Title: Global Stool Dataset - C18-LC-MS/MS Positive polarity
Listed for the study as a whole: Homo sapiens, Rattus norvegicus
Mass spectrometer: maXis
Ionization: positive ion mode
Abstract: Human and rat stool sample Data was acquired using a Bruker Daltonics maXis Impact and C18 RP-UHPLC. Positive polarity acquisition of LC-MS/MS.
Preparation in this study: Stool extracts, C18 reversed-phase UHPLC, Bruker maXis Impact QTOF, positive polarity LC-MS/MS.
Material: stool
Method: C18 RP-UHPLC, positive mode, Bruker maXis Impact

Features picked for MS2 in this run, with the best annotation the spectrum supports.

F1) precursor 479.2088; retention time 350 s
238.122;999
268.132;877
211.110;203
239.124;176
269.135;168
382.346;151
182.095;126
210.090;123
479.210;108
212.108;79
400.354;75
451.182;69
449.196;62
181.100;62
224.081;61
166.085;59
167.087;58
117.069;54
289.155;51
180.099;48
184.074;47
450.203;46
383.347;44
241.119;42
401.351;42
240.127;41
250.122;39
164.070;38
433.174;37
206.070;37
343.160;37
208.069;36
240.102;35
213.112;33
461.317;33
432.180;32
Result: Likely formula C28H31ClN2O3 ([M+H]+, ion C28H32ClN2O3+). Confidence 0.95.
Assigned peaks: 479.210 C28H32ClN2O3+ precursor; 449.196 C27H30ClN2O2+; 268.132 C17H18NO2+; 238.122 C16H16NO+; 224.081 C12H15ClNO+; 210.090 C14H12NO+; 184.074 C12H10NO+; 182.095 C13H12N+; 181.100 C14H13+; 166.085 C9H12NO2+; 117.069 C9H9+

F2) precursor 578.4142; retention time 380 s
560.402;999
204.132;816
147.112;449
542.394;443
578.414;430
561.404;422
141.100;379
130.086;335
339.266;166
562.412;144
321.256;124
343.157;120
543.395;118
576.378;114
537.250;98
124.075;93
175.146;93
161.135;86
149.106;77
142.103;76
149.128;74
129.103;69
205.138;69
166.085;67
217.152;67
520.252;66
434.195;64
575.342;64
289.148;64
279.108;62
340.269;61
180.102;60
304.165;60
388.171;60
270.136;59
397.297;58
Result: Likely formula C32H55N3O6 ([M+H]+, ion C32H56N3O6+). Likely class: Steroids and steroid derivatives. Confidence 0.94.
Assigned peaks: 578.414 C32H56N3O6+ precursor; 560.402 C32H54N3O5+; 542.394 C32H52N3O4+; 339.266 C24H35O+; 204.132 C8H18N3O3+; 180.102 C10H14NO2+; 175.146 C13H19+; 166.085 C9H12NO2+; 149.128 C6H17N2O2+; 149.106 C9H13N2+; 147.112 C6H15N2O2+; 130.086 C6H12NO2+; 124.075 C7H10NO+
Candidates for C32H55N3O6 [M+H]+, with the chance of each: 20% CC(CCC(=O)NCC(=O)NC(CCCCN)C(=O)O)C1CCC2C3CCC4CC(O)CCC4(C)C3CC(O)C12C; 7% CC(CCC(=O)NCC(=O)NC(CCCCN)C(=O)O)C1CCC2C3CC(O)C4CC(O)CCC4(C)C3CCC12C (in silico); 5% CC(CCC(=O)NCC(=O)NC(CCCCN)C(=O)O)C1CCC2C3C(O)CC4CC(O)CCC4(C)C3CCC12C (in silico); 68% other

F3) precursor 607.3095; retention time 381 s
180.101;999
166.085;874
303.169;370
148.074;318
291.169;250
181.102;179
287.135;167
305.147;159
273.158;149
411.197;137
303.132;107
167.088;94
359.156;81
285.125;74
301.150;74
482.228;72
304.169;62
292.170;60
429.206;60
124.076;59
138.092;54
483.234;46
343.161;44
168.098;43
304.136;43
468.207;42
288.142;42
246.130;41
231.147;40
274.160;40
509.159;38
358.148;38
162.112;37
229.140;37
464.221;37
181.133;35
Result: Likely formula C33H42N4O7 ([M+H]+, ion C33H43N4O7+). Likely class: Tetrapyrroles and derivatives. Confidence 0.92.
Assigned peaks: 483.234 C28H35O7+; 359.156 C19H23N2O5+; 343.161 C14H23N4O6+; 305.147 C16H21N2O4+; 303.169 C17H23N2O3+; 303.132 C16H19N2O4+; 301.150 C12H21N4O5+; 291.169 C16H23N2O3+; 287.135 C13H21NO6+•; 285.125 C21H17O+; 273.158 C16H21N2O2+; 231.147 C14H19N2O+; 180.101 C10H14NO2+; 166.085 C9H12NO2+; 148.074 C7H8N4+•; 124.076 C7H10NO+

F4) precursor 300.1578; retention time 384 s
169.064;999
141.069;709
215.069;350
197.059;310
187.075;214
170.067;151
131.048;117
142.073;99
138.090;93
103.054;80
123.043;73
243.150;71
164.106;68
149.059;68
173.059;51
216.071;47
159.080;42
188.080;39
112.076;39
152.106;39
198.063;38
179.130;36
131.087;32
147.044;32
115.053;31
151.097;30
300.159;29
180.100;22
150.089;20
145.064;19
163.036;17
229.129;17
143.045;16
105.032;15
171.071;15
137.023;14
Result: Ion formula C18H22NO3+; adduct and structure open. Confidence 1.00.
Assigned peaks: 300.159 C18H22NO3+ precursor; 215.069 C13H11O3+; 197.059 C13H9O2+; 187.075 C12H11O2+; 173.059 C11H9O2+; 169.064 C12H9O+; 164.106 C10H14NO+; 159.080 C11H11O+; 149.059 C9H9O2+; 141.069 C11H9+; 138.090 C8H12NO+; 131.048 C9H7O+; 123.043 C7H7O2+; 103.054 C8H7+

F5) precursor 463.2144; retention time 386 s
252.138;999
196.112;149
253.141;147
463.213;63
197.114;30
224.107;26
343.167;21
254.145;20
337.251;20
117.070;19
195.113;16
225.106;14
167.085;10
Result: Best structure, with high confidence: desmethyl loperamide, CNC(=O)C(CCN1CCC(O)(c2ccc(Cl)cc2)CC1)(c1ccccc1)c1ccccc1 (C28H31ClN2O2, [M+H]+). Likely class: Benzene and substituted derivatives. Confidence 0.99.
Assigned peaks: 463.213 C28H32ClN2O2+ precursor; 252.138 C17H18NO+; 196.112 C14H14N+
Candidates for C28H31ClN2O2 [M+H]+, with the chance of each: 99% desmethyl loperamide, CNC(=O)C(CCN1CCC(O)(c2ccc(Cl)cc2)CC1)(c1ccccc1)c1ccccc1; 1% other

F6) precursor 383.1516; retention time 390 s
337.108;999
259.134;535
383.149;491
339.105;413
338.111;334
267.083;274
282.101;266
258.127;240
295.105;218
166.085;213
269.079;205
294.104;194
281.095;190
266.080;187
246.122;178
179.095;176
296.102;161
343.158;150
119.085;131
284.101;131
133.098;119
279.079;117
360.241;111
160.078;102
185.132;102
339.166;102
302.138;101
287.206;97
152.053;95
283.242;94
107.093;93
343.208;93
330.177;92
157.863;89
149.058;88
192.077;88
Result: Likely formula C22H23ClN2O2 ([M+H]+, ion C22H24ClN2O2+). Confidence 0.99.
Assigned peaks: 383.149 C22H24ClN2O2+ precursor; 337.108 C20H18ClN2O+; 302.138 C20H18N2O+•; 294.104 C19H17ClN+; 282.101 C18H17ClN+; 281.095 C18H16ClN+•; 279.079 C18H14ClN+•; 266.080 C13H15ClN2O2+•; 259.134 C19H17N+•; 258.127 C19H16N+; 192.077 C8H15ClNO2+; 185.132 C14H17+; 166.085 C9H12NO2+; 149.058 C9H9O2+; 119.085 C9H11+
Candidates for C22H23ClN2O2 [M+H]+, with the chance of each: 12% CCOC(=O)N1CC=C(C2c3ccc(Cl)cc3CCc3cccnc32)CC1; 88% other

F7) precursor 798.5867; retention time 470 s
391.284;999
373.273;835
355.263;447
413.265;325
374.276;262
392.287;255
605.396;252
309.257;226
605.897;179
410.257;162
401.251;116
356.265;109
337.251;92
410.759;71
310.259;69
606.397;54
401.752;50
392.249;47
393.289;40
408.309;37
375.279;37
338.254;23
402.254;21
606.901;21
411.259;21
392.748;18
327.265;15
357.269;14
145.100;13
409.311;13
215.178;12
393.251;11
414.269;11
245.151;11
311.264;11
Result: Ion formula C48H80NO8+; adduct and structure open. Another ion of the same compound would help confirm this. Confidence 0.96.
Assigned peaks: 413.265 C26H37O4+; 410.257 C30H34O+•; 401.251 C21H37O7+; 391.284 C24H39O4+; 373.273 C24H37O3+; 355.263 C24H35O2+; 337.251 C24H33O+; 309.257 C23H33+

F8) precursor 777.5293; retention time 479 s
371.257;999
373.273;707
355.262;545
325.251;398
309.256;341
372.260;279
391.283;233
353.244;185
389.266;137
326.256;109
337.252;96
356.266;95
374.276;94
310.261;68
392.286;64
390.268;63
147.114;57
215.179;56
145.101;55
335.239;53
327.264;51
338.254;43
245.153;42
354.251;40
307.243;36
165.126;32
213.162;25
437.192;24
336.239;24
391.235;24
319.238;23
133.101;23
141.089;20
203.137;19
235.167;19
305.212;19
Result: Ion formula C48H73O8+; adduct and structure open. Likely class: Steroids and steroid derivatives. Confidence 0.98.
Assigned peaks: 391.283 C24H39O4+; 389.266 C24H37O4+; 373.273 C24H37O3+; 371.257 C24H35O3+; 355.262 C24H35O2+; 353.244 C24H33O2+; 337.252 C24H33O+; 335.239 C17H35O6+; 325.251 C23H33O+; 309.256 C23H33+; 245.153 C16H21O2+; 215.179 C16H23+; 145.101 C11H13+

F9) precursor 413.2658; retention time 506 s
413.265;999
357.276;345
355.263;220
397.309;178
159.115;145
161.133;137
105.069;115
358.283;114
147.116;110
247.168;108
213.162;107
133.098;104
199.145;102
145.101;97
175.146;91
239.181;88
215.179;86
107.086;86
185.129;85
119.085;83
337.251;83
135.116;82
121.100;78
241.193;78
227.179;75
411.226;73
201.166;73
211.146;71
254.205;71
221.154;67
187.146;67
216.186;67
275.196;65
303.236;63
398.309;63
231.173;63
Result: Ion formula C24H38NaO4+; adduct and structure open. Likely class: Steroids and steroid derivatives. Confidence 1.00.
Assigned peaks: 413.265 C24H38NaO4+ precursor; 355.263 C24H35O2+; 337.251 C24H33O+; 275.196 C16H28NaO2+; 247.168 C16H23O2+; 241.193 C18H25+; 231.173 C16H23O+; 227.179 C17H23+; 216.186 C16H24+•; 215.179 C16H23+; 213.162 C16H21+; 211.146 C16H19+; 159.115 C12H15+; 147.116 C11H15+; 145.101 C11H13+; 135.116 C10H15+; 121.100 C9H13+; 119.085 C9H11+; 105.069 C8H9+

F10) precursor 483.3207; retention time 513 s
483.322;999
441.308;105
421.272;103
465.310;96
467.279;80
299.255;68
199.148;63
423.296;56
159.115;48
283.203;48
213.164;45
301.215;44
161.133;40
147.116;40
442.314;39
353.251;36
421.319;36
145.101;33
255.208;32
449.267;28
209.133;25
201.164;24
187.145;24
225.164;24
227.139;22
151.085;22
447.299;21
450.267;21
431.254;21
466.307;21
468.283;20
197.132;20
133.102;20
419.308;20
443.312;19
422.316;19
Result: Level 4: C29H43N2O4+.
Assigned peaks: 483.322 C29H43N2O4+ precursor; 465.310 C29H41N2O3+; 447.299 C29H39N2O2+; 441.308 C27H41N2O3+; 423.296 C27H39N2O2+; 421.319 C28H41N2O+; 421.272 C28H37O3+; 301.215 C20H29O2+; 299.255 C18H35O3+; 283.203 C20H27O+; 255.208 C19H27+; 227.139 C11H19N2O3+; 209.133 C16H17+; 201.164 C15H21+; 199.148 C15H19+; 197.132 C15H17+; 159.115 C12H15+; 147.116 C11H15+; 145.101 C11H13+

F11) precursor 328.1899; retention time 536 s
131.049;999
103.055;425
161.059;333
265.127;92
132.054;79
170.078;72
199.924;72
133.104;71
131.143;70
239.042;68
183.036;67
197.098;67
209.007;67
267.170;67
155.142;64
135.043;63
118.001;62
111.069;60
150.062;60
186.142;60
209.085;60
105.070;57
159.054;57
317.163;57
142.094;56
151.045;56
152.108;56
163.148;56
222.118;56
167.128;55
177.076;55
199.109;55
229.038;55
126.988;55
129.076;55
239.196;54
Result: Ion formula C20H26NO3+; adduct and structure open. Confidence 0.95.
Assigned peaks: 163.148 C12H19+; 161.059 C10H9O2+; 155.142 C10H19O+; 135.043 C8H7O2+; 131.049 C9H7O+

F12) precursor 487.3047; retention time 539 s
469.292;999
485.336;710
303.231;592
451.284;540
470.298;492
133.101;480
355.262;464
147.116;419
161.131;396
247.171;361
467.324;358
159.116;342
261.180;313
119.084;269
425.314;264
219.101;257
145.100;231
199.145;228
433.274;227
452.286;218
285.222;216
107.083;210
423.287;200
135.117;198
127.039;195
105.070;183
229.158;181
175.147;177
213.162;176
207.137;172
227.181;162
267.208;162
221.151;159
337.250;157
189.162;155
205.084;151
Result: Ion formula C29H43O6+; adduct and structure open. Confidence 0.93.
Assigned peaks: 469.292 C29H41O5+; 451.284 C29H39O4+; 433.274 C29H37O3+; 423.287 C28H39O3+; 355.262 C24H35O2+; 337.250 C24H33O+; 303.231 C20H31O2+; 267.208 C20H27+; 229.158 C16H21O+; 219.101 C13H15O3+; 213.162 C16H21+; 207.137 C13H19O2+; 205.084 C12H13O3+; 175.147 C13H19+; 159.116 C12H15+; 147.116 C11H15+; 145.100 C11H13+; 135.117 C10H15+; 133.101 C10H13+; 127.039 C6H7O3+; 119.084 C9H11+; 105.070 C8H9+

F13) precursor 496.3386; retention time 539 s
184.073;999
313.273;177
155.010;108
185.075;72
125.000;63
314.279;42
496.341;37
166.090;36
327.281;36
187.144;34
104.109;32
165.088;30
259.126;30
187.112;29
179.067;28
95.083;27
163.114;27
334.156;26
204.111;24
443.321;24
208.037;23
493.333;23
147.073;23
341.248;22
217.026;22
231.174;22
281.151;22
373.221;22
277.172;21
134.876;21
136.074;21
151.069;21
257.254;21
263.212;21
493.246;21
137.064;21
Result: Ion formula C24H51NO7P+; adduct and structure open. Likely class: Glycerophospholipids. Confidence 0.99.
Assigned peaks: 496.341 C24H51NO7P+ precursor; 313.273 C19H37O3+; 184.073 C5H15NO4P+; 155.010 C3H8O5P+; 125.000 C2H6O4P+

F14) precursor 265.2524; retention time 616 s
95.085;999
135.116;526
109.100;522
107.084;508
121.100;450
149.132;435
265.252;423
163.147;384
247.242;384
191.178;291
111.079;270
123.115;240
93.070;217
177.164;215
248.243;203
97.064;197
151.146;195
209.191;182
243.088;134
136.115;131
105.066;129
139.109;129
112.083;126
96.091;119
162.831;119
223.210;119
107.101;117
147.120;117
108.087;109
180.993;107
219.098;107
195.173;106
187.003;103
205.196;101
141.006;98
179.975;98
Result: Best ion formula, uncertain: C18H33O+. Confidence 0.80.
Assigned peaks: 265.252 C18H33O+ precursor; 195.173 C13H23O+; 191.178 C14H23+; 177.164 C13H21+; 163.147 C12H19+; 149.132 C11H17+; 135.116 C10H15+; 121.100 C9H13+; 109.100 C8H13+; 107.084 C8H11+; 97.064 C6H9O+; 95.085 C7H11+; 93.070 C7H9+

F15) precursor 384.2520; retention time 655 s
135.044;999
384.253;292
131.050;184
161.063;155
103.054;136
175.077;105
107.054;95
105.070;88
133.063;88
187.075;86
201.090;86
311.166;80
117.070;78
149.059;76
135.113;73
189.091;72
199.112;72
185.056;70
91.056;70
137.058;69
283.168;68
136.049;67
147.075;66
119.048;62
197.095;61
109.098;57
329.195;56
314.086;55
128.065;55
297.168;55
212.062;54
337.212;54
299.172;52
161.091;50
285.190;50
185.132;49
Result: Ion formula C24H34NO3+; adduct and structure open. Likely class: Benzodioxoles. Confidence 0.99.
Assigned peaks: 384.253 C24H34NO3+ precursor; 283.168 C19H23O2+; 201.090 C13H13O2+; 197.095 C14H13O+; 187.075 C12H11O2+; 185.132 C14H17+; 149.059 C9H9O2+; 135.044 C8H7O2+; 133.063 C9H9O+; 119.048 C8H7O+; 117.070 C9H9+; 103.054 C8H7+

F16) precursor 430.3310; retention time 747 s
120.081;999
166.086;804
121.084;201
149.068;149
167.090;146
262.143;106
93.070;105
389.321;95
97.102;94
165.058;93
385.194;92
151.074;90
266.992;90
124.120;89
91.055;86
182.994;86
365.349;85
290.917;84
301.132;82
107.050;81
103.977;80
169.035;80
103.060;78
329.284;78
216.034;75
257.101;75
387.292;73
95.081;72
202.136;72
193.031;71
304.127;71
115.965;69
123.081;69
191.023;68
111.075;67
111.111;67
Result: Ion formula C27H44NO3+; adduct and structure open. Confidence 1.00.
Assigned peaks: 329.284 C23H37O+; 262.143 C15H20NO3+; 166.086 C9H12NO2+; 151.074 C9H11O2+; 120.081 C8H10N+; 93.070 C7H9+; 91.055 C7H7+
